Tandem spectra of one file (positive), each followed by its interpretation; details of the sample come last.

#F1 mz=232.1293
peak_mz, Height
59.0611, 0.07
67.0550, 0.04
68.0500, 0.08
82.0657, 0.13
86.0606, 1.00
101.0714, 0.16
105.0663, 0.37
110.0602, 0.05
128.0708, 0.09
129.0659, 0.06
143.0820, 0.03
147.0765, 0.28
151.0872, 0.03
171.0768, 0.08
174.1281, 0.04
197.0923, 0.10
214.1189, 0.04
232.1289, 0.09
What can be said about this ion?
Ion C9H18N3O4+, likely [M+H]+ of C9H17N3O4; structure open. Class: Carboxylic acids and derivatives. (p = 0.97). tR 0.5 min.
Peak assignments: 59.0611 C2H7N2+; 68.0500 C4H6N+; 82.0657 C5H8N+; 86.0606 C4H8NO+; 101.0714 C4H9N2O+; 105.0663 C3H9N2O2+; 110.0602 C6H8NO+; 128.0708 C6H10NO2+; 129.0659 C5H9N2O2+; 147.0765 C5H11N2O3+ loss of C4H7NO; 171.0768 C7H11N2O3+ loss of C2H7NO; 197.0923 C9H13N2O3+ loss of H2O + NH3; 214.1189 C9H16N3O3+ loss of H2O; 232.1289 C9H18N3O4+ precursor

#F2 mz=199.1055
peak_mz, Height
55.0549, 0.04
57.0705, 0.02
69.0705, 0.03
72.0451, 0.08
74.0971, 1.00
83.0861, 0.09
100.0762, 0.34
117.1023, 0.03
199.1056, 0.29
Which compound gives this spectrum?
Composition C7H16N2NaO3+; not identified further. Class: Carboxylic acids and derivatives. Another ion of the same compound would help confirm this. (p = 0.91). tR 0.6 min.
Peak assignments: 72.0451 C3H6NO+; 74.0971 C4H12N+; 83.0861 C6H11+; 100.0762 C5H10NO+ loss of C2H6NNaO2; 199.1056 C7H16N2NaO3+ precursor

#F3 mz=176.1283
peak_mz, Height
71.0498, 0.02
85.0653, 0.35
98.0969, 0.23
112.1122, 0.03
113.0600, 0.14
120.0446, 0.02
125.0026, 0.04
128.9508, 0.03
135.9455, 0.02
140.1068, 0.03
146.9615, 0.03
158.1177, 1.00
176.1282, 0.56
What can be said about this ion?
Ion C8H18NO3+, likely [M+H]+ of C8H17NO3; structure open. (p = 0.73). tR 0.6 min.
Peak assignments: 85.0653 C5H9O+ loss of C3H9NO2; 98.0969 C6H12N+ loss of C2H6O3; 113.0600 C6H9O2+ loss of C2H9NO; 158.1177 C8H16NO2+ loss of H2O; 176.1282 C8H18NO3+ precursor

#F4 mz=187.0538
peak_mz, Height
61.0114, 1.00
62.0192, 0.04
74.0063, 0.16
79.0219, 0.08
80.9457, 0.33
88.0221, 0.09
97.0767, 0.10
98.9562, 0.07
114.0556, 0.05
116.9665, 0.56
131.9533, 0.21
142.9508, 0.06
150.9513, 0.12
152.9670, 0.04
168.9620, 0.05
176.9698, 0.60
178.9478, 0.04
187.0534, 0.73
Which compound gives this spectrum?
Unknown. tR 0.6 min.

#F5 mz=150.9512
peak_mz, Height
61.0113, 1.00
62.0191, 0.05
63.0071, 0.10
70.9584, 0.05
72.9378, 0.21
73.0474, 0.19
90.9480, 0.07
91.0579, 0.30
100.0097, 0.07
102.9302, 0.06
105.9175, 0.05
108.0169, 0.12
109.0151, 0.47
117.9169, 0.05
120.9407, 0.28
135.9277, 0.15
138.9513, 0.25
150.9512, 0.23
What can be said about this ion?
No confident match or formula. tR 0.7 min.

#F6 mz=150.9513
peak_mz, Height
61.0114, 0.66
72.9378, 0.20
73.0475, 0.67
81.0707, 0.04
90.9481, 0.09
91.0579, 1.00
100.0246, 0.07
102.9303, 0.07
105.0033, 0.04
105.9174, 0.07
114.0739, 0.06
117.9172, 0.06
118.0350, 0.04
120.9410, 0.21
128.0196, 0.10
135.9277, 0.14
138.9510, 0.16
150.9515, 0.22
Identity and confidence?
No confident match or formula. tR 0.9 min.

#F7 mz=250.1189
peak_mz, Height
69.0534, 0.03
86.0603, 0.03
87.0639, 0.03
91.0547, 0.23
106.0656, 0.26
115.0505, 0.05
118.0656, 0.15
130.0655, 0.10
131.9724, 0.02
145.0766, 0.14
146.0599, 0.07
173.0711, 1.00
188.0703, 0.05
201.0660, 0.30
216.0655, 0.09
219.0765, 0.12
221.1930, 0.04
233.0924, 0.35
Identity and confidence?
Composition C12H16N3O3+; not identified further. (p = 0.99). tR 0.9 min.
Peak assignments: 91.0547 C7H7+; 106.0656 C7H8N+; 115.0505 C4H7N2O2+; 118.0656 C8H8N+; 130.0655 C9H8N+; 145.0766 C9H9N2+; 146.0599 C9H8NO+; 173.0711 C10H9N2O+ loss of C2H7NO2; 188.0703 C11H10NO2+ loss of CH6N2O; 201.0660 C11H9N2O2+ loss of CH7NO; 219.0765 C11H11N2O3+ loss of CH5N; 233.0924 C12H13N2O3+ loss of NH3

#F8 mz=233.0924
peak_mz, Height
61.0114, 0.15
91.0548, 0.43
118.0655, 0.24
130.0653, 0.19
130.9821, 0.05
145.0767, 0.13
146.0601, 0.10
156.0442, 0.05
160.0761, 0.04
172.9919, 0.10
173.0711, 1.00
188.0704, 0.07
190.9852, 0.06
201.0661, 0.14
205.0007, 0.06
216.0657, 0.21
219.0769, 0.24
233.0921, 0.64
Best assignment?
Composition C12H13N2O3+; not identified further. Class: Carboxylic acids and derivatives. (p = 0.99). tR 0.9 min.
Peak assignments: 91.0548 C7H7+; 118.0655 C8H8N+; 130.0653 C9H8N+; 145.0767 C9H9N2+ loss of C3H4O3; 146.0601 C9H8NO+ loss of C3H5NO2; 156.0442 C10H6NO+ loss of C2H7NO2; 160.0761 C10H10NO+ loss of C2H3NO2; 173.0711 C10H9N2O+ loss of C2H4O2; 188.0704 C11H10NO2+ loss of CH3NO; 201.0661 C11H9N2O2+ loss of CH4O; 216.0657 C12H10NO3+ loss of NH3; 219.0769 C11H11N2O3+ loss of CH2; 233.0921 C12H13N2O3+ precursor

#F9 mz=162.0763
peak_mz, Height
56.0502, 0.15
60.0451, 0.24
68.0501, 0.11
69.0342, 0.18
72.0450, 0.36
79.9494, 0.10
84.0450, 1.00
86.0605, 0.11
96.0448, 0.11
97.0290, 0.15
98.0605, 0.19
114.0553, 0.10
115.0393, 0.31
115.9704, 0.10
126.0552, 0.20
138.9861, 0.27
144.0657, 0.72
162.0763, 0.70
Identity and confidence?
Composition C6H12NO4+; not identified further. (p = 1.00). tR 0.9 min.
Peak assignments: 56.0502 C3H6N+; 60.0451 C2H6NO+; 68.0501 C4H6N+ loss of C2H6O4; 69.0342 C4H5O+ loss of C2H7NO3; 72.0450 C3H6NO+ loss of C3H6O3; 84.0450 C4H6NO+ loss of C2H6O3; 86.0605 C4H8NO+ loss of C2H4O3; 96.0448 C5H6NO+ loss of CH6O3; 97.0290 C5H5O2+ loss of CH7NO2; 98.0605 C5H8NO+ loss of CH2O2 + H2O; 114.0553 C5H8NO2+ loss of CH4O2; 115.0393 C5H7O3+ loss of CH5NO; 126.0552 C6H8NO2+ loss of 2 H2O; 144.0657 C6H10NO3+ loss of H2O; 162.0763 C6H12NO4+ precursor

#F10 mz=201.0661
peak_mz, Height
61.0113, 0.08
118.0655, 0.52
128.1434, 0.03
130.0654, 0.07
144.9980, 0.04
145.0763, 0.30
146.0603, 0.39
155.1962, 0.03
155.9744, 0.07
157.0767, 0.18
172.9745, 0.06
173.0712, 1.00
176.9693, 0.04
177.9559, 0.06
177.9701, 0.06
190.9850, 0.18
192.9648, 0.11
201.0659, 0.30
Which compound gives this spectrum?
Composition C11H9N2O2+; not identified further. (p = 0.97). tR 0.9 min.
Peak assignments: 118.0655 C8H8N+ loss of C3HNO2; 130.0654 C9H8N+ loss of C2HNO2; 145.0763 C9H9N2+ loss of C2O2; 146.0603 C9H8NO+ loss of C2HNO; 157.0767 C10H9N2+ loss of CO2; 173.0712 C10H9N2O+ loss of CO; 201.0659 C11H9N2O2+ precursor

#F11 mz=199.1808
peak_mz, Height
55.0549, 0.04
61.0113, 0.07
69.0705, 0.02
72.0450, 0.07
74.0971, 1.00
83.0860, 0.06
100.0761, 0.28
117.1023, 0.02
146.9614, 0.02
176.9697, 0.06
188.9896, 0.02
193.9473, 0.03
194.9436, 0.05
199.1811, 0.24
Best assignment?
Ion C11H23N2O+, likely [M+H]+ of C11H22N2O; structure open. Class: Organic carbonic acids and derivatives. (p = 0.94). tR 1.0 min.
Peak assignments: 72.0450 C3H6NO+; 74.0971 C4H12N+; 83.0860 C6H11+; 100.0761 C5H10NO+ loss of C6H13N; 199.1811 C11H23N2O+ precursor
Possible structures for C11H22N2O [M+H]+ (probability): 3-cyclohexyl-1,1-diethylurea, CCN(CC)C(=O)NC1CCCCC1 (0.20); not listed (0.80)

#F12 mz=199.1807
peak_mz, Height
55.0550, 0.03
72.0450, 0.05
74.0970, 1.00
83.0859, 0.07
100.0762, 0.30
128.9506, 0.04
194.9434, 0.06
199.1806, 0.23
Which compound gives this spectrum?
Ion C11H23N2O+, likely [M+H]+ of C11H22N2O; structure open. Class: Organic carbonic acids and derivatives. (p = 0.95). tR 1.6 min.
Peak assignments: 72.0450 C3H6NO+; 74.0970 C4H12N+; 83.0859 C6H11+; 100.0762 C5H10NO+ loss of C6H13N; 199.1806 C11H23N2O+ precursor
Possible structures for C11H22N2O [M+H]+ (probability): 3-cyclohexyl-1,1-diethylurea, CCN(CC)C(=O)NC1CCCCC1 (0.20); not listed (0.80)

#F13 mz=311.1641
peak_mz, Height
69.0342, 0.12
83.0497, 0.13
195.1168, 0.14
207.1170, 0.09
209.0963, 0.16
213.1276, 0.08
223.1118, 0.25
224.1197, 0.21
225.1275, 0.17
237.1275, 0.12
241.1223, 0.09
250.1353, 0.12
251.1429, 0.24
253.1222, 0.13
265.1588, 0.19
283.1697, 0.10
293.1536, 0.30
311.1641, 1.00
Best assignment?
Composition C20H23O3+; not identified further. (p = 1.00). tR 2.0 min.
Peak assignments: 69.0342 C4H5O+; 83.0497 C5H7O+; 195.1168 C15H15+; 207.1170 C16H15+; 209.0963 C15H13O+; 213.1276 C15H17O+ loss of C5H6O2; 223.1118 C16H15O+ loss of C4H8O2; 224.1197 C16H16O+•; 225.1275 C16H17O+ loss of C4H6O2; 237.1275 C17H17O+ loss of C3H6O2; 241.1223 C16H17O2+ loss of C4H6O; 250.1353 C18H18O+•; 251.1429 C18H19O+ loss of C2H4O2; 253.1222 C17H17O2+ loss of C3H6O; 265.1588 C19H21O+ loss of CH2O2; 283.1697 C19H23O2+ loss of CO; 293.1536 C20H21O2+ loss of H2O; 311.1641 C20H23O3+ precursor

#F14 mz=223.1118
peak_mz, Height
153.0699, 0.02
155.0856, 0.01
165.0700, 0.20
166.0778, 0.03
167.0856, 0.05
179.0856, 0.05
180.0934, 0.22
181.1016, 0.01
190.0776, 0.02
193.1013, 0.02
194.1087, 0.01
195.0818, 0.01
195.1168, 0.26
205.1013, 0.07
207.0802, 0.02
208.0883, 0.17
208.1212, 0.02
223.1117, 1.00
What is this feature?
Composition C16H15O+; not identified further. (p = 1.00). tR 2.1 min.
Peak assignments: 153.0699 C12H9+ loss of C4H6O; 155.0856 C12H11+ loss of C4H4O; 165.0700 C13H9+ loss of C3H6O; 166.0778 C13H10+•; 167.0856 C13H11+ loss of C3H4O; 179.0856 C14H11+ loss of C2H4O; 180.0934 C14H12+•; 181.1016 C14H13+ loss of C2H2O; 193.1013 C15H13+ loss of CH2O; 195.1168 C15H15+ loss of CO; 205.1013 C16H13+ loss of H2O; 207.0802 C15H11O+ loss of CH4; 208.0883 C15H12O+•; 223.1117 C16H15O+ precursor

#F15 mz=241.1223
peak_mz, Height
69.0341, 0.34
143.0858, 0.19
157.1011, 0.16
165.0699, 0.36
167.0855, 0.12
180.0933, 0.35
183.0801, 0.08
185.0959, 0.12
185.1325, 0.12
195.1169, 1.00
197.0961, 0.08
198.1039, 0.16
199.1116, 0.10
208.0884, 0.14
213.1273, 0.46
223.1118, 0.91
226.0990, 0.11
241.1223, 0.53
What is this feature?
Composition C16H17O2+; not identified further. (p = 0.99). tR 2.1 min.
Peak assignments: 69.0341 C4H5O+; 143.0858 C11H11+ loss of C5H6O2; 157.1011 C12H13+ loss of C4H4O2; 165.0699 C13H9+ loss of C3H8O2; 167.0855 C13H11+ loss of C3H6O2; 180.0933 C14H12+•; 183.0801 C13H11O+ loss of C3H6O; 185.0959 C13H13O+ loss of C3H4O; 185.1325 C14H17+ loss of C2O2; 195.1169 C15H15+ loss of CH2O2; 197.0961 C14H13O+ loss of C2H4O; 198.1039 C14H14O+•; 199.1116 C14H15O+ loss of C2H2O; 208.0884 C15H12O+•; 213.1273 C15H17O+ loss of CO; 223.1118 C16H15O+ loss of H2O; 226.0990 C15H14O2+•; 241.1223 C16H17O2+ precursor

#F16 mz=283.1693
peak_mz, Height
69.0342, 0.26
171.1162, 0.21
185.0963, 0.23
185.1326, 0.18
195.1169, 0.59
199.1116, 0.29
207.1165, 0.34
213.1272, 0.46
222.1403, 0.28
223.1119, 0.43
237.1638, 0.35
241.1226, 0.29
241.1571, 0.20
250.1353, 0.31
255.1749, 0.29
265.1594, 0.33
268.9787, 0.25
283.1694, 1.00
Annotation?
Composition C19H23O2+; not identified further. (p = 0.98). tR 2.1 min.
Peak assignments: 69.0342 C4H5O+; 171.1162 C13H15+; 185.0963 C13H13O+ loss of C6H10O; 185.1326 C14H17+ loss of C5H6O2; 195.1169 C15H15+ loss of C4H8O2; 199.1116 C14H15O+ loss of C5H8O; 207.1165 C16H15+ loss of C3H8O2; 213.1272 C15H17O+ loss of C4H6O; 222.1403 C17H18+•; 223.1119 C16H15O+ loss of C3H8O; 237.1638 C18H21+ loss of CH2O2; 241.1226 C16H17O2+ loss of C3H6; 250.1353 C18H18O+•; 255.1749 C18H23O+ loss of CO; 265.1594 C19H21O+ loss of H2O; 283.1694 C19H23O2+ precursor

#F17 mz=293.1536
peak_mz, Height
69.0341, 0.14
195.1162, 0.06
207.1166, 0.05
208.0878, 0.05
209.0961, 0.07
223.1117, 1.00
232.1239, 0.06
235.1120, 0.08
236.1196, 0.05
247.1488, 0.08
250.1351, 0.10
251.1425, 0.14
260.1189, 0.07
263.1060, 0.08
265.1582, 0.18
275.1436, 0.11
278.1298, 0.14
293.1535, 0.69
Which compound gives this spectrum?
Composition C20H21O2+; not identified further. (p = 1.00). tR 2.1 min.
Peak assignments: 69.0341 C4H5O+; 195.1162 C15H15+ loss of C5H6O2; 207.1166 C16H15+ loss of C4H6O2; 209.0961 C15H13O+ loss of C5H8O; 223.1117 C16H15O+ loss of C4H6O; 235.1120 C17H15O+ loss of C3H6O; 247.1488 C19H19+ loss of CH2O2; 250.1351 C18H18O+•; 251.1425 C18H19O+ loss of C2H2O; 265.1582 C19H21O+ loss of CO; 275.1436 C20H19O+ loss of H2O; 278.1298 C19H18O2+•; 293.1535 C20H21O2+ precursor

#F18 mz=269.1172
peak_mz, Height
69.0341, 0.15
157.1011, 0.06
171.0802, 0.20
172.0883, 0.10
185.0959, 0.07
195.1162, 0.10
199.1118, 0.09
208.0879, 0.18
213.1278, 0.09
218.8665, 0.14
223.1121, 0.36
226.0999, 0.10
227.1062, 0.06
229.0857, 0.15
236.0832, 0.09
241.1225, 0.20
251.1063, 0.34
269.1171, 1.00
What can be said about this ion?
Composition C17H17O3+; not identified further. (p = 0.99). tR 2.1 min.
Peak assignments: 69.0341 C4H5O+; 157.1011 C12H13+; 171.0802 C12H11O+ loss of C5H6O2; 172.0883 C12H12O+•; 185.0959 C13H13O+ loss of C4H4O2; 195.1162 C15H15+ loss of C2H2O3; 199.1118 C14H15O+ loss of C3H2O2; 208.0879 C15H12O+•; 213.1278 C15H17O+ loss of C2O2; 223.1121 C16H15O+ loss of CH2O2; 226.0999 C15H14O2+•; 227.1062 C15H15O2+ loss of C2H2O; 229.0857 C14H13O3+ loss of C3H4; 236.0832 C16H12O2+•; 241.1225 C16H17O2+ loss of CO; 251.1063 C17H15O2+ loss of H2O; 269.1171 C17H17O3+ precursor

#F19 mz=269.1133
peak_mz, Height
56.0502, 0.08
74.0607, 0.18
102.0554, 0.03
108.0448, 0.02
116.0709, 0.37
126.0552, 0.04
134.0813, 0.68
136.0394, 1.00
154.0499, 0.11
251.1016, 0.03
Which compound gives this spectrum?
Ion C12H17N2O5+, likely [M+H]+ of C12H16N2O5; structure open. Class: Carboxylic acids and derivatives. (p = 0.99). tR 2.2 min.
Peak assignments: 56.0502 C3H6N+; 74.0607 C3H8NO+; 116.0709 C5H10NO2+; 134.0813 C5H12NO3+; 136.0394 C7H6NO2+; 154.0499 C7H8NO3+
Possible structures for C12H16N2O5 [M+H]+ (probability): COC(=O)C(NC(=O)c1cccc(N)c1O)C(C)O (in silico) (0.20); not listed (0.80)

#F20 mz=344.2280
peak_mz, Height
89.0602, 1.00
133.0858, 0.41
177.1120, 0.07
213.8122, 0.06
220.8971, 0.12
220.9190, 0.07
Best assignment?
C14H30O8, seen as [M+NH4]+; assigned to heptaethylene glycol, OCCOCCOCCOCCOCCOCCOCCO. Class: Organooxygen compounds. (p = 0.92). tR 2.3 min.
Peak assignments: 89.0602 C4H9O2+ (*CCOCCO); 133.0858 C6H13O3+ (*CCOCCOCCO); 177.1120 C8H17O4+ (*CCOCCOCCOCCO)
Possible structures for C14H30O8 [M+NH4]+ (probability): heptaethylene glycol, OCCOCCOCCOCCOCCOCCOCCO (0.92); not listed (0.08)

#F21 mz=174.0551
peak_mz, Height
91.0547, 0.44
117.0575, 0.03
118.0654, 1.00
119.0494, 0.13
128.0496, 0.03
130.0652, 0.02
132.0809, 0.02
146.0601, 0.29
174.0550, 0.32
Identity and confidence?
Composition C10H8NO2+; not identified further. (p = 1.00). tR 2.3 min.
Peak assignments: 91.0547 C7H7+ loss of C3HNO2; 118.0654 C8H8N+ loss of C2O2; 119.0494 C8H7O+ loss of C2HNO; 146.0601 C9H8NO+ loss of CO; 174.0550 C10H8NO2+ precursor

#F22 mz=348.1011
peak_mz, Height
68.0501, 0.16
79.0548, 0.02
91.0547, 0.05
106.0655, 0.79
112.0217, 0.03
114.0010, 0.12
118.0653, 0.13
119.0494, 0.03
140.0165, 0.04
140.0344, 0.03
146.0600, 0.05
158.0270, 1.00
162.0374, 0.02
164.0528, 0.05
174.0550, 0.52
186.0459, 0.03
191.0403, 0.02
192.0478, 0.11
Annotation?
Ion C16H18N3O4S+, likely [M+H]+ of C16H17N3O4S; structure open. Class: Lactams. (p = 1.00). tR 2.4 min.
Peak assignments: 68.0501 C4H6N+; 91.0547 C7H7+; 106.0655 C7H8N+; 114.0010 C4H4NOS+; 118.0653 C8H8N+; 140.0165 C6H6NOS+; 146.0600 C9H8NO+; 158.0270 C6H8NO2S+; 164.0528 C9H10NS+; 174.0550 C10H8NO2+; 192.0478 C10H10NOS+

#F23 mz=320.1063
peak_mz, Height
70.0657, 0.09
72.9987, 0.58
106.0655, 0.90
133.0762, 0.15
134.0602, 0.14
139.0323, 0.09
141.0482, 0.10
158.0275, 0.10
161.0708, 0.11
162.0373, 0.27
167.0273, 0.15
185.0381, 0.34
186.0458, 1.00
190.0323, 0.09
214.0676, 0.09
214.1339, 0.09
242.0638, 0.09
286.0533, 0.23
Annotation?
Ion C15H18N3O3S+, likely [M+H]+ of C15H17N3O3S; structure open. (p = 0.88). tR 2.4 min.
Peak assignments: 70.0657 C4H8N+; 106.0655 C7H8N+; 133.0762 C8H9N2+; 134.0602 C8H8NO+; 139.0323 C6H7N2S+; 141.0482 C6H9N2S+; 158.0275 C6H8NO2S+; 161.0708 C9H9N2O+; 162.0373 C9H8NS+; 167.0273 C7H7N2OS+; 185.0381 C7H9N2O2S+; 186.0458 C7H10N2O2S+•; 190.0323 C10H8NOS+; 214.1339 C13H16N3+; 242.0638 C14H12NOS+ loss of CH6N2O2

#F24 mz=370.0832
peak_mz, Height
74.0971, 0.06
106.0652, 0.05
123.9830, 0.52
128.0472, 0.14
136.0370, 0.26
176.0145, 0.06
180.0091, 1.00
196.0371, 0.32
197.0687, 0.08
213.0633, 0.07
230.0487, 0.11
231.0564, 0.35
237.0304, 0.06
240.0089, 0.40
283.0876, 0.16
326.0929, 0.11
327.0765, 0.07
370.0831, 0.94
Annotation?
Ion C16H17N3NaO4S+, likely [M+Na]+ of C16H17N3O4S; structure open. Class: Lactams. (p = 1.00). tR 2.4 min.
Peak assignments: 74.0971 C4H12N+; 106.0652 C7H8N+; 123.9830 C3H3NNaOS+; 128.0472 C7H7NNa+; 136.0370 C5H7NNaO2+; 176.0145 C7H7NNaOS+; 196.0371 C10H7NNaO2+; 197.0687 C10H10N2NaO+; 213.0633 C10H10N2NaO2+; 230.0487 C9H12NO4S+; 240.0089 C11H7NNaO2S+; 283.0876 C14H16N2NaOS+ loss of C2HNO3; 326.0929 C15H17N3NaO2S+ loss of CO2; 370.0831 C16H17N3NaO4S+ precursor

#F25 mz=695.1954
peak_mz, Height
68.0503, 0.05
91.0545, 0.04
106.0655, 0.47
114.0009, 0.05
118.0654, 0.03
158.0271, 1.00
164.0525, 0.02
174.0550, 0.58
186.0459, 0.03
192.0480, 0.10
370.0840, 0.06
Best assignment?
Composition C32H35N6O8S2+; not identified further. Class: Lactams. (p = 0.98). tR 2.4 min.
Peak assignments: 68.0503 C4H6N+; 106.0655 C7H8N+; 114.0009 C4H4NOS+; 158.0271 C6H8NO2S+; 174.0550 C10H8NO2+; 192.0480 C10H10NOS+

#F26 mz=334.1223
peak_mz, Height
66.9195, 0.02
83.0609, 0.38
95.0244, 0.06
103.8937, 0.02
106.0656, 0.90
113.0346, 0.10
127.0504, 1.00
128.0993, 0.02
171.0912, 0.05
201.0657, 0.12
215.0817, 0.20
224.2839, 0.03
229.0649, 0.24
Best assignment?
Ion C16H20N3O3S+; neutral C16H19N3O3S, RDBE 9; structure open. tR 2.4 min.
Peak assignments: 83.0609 C4H7N2+; 95.0244 C4H3N2O+; 106.0656 C7H8N+; 113.0346 C4H5N2O2+; 127.0504 C5H7N2O2+; 171.0912 C11H11N2+; 201.0657 C11H9N2O2+; 215.0817 C12H11N2O2+; 229.0649 C9H13N2O3S+

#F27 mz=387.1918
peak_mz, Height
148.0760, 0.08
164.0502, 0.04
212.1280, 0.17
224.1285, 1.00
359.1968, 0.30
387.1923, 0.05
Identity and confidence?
Ion C21H27N2O5+, likely [M+H]+ of C21H26N2O5; structure open. (p = 0.98). tR 2.4 min.
Peak assignments: 148.0760 C9H10NO+; 212.1280 C11H18NO3+; 224.1285 C12H18NO3+; 359.1968 C20H27N2O4+ loss of CO; 387.1923 C21H27N2O5+ precursor

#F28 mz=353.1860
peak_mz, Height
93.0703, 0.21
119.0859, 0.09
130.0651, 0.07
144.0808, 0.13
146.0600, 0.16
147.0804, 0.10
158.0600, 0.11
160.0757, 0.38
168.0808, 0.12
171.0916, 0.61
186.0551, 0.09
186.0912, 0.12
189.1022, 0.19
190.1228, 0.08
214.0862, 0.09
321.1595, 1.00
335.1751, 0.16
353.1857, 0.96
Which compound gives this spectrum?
Ion C21H25N2O3+, likely [M+H]+ of C21H24N2O3; structure open. (p = 0.94). tR 2.7 min.
Peak assignments: 93.0703 C7H9+; 119.0859 C9H11+; 130.0651 C9H8N+; 144.0808 C10H10N+; 146.0600 C9H8NO+; 147.0804 C10H11O+; 158.0600 C10H8NO+; 160.0757 C10H10NO+; 168.0808 C12H10N+; 171.0916 C11H11N2+; 186.0551 C11H8NO2+; 186.0912 C12H12NO+; 189.1022 C11H13N2O+; 190.1228 C12H16NO+; 214.0862 C13H12NO2+; 321.1595 C20H21N2O2+ loss of CH4O; 335.1751 C21H23N2O2+ loss of H2O; 353.1857 C21H25N2O3+ precursor
Possible structures for C21H24N2O3 [M+H]+ (probability): CCC1=CC2CN3CCC4(O)C(=Nc5ccccc54)C(C(=O)OC)(C2)C13 (0.11); CCC1=CC2CN3CCc4c([nH]c5ccc(O)cc45)C(C(=O)OC)(C2)C13 (0.05); 1,2-didehydro-3-hydroxy-2,3-dihydrotabersonine, CCC12C=CCN3CCC4(C(=Nc5ccccc54)C(O)(C(=O)OC)C1)C32 (0.03); not listed (0.81)

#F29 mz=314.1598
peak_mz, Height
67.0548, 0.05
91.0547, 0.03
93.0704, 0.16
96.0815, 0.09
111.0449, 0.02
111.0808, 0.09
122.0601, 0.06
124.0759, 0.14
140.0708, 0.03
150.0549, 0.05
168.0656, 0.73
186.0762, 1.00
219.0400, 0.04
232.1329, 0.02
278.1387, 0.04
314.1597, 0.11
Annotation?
Ion C15H24NO6+, likely [M+H]+ of C15H23NO6; structure open. Class: Carboxylic acids and derivatives. (p = 0.98). tR 2.7 min.
Peak assignments: 67.0548 C5H7+; 93.0704 C7H9+; 96.0815 C6H10N+; 111.0808 C7H11O+; 122.0601 C7H8NO+; 124.0759 C7H10NO+; 150.0549 C8H8NO2+; 168.0656 C8H10NO3+; 186.0762 C8H12NO4+; 314.1597 C15H24NO6+ precursor
Possible structures for C15H23NO6 [M+H]+ (probability): CC1(O)C(CCO)C(=O)NC1(C(=O)O)C(O)C1C=CCCC1 (0.44); not listed (0.56)

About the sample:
Instrument: Q Exactive HF
Study design: A commercial natural products pool at 5 ug/mL was analysed by LC-MS/MS with data-dependent acquisition. Individual DDA parameters (AGC target, collision energy, Top N, exclusion, isolation window, resolution, microscans) were varied to find the best settings.
Preparation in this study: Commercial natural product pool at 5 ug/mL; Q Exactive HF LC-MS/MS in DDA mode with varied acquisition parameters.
Dose: 5 ug/mL
Material: commercial natural products pool
Method: DDA, apex trigger on
Project: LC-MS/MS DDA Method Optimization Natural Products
